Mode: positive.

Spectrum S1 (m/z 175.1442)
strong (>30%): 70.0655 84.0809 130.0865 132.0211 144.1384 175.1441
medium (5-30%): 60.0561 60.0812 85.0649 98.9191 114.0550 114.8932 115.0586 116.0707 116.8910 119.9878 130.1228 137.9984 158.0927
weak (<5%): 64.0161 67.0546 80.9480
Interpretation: The ion is C8H19N2O2+. Class: Carboxylic acids and derivatives. Confidence 1.00. Retention 0.3 min.
Peak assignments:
60.0812 C3H10N+
70.0655 C4H8N+
84.0809 C5H10N+ (C3H9NO2 lost)
85.0649 C5H9O+ (C3H10N2O lost)
116.0707 C5H10NO2+ (C3H9N lost)
130.0865 C6H12NO2+ (C2H7N lost)
130.1228 C7H16NO+ (CH3NO lost)
175.1441 C8H19N2O2+ precursor

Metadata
Source given for the study: environmental samples
Acquired on: Q Exactive
Preparation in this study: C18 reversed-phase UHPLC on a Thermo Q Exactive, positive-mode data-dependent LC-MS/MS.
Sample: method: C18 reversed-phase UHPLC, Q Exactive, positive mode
Study: EMP 500 Metabolomics
Tags: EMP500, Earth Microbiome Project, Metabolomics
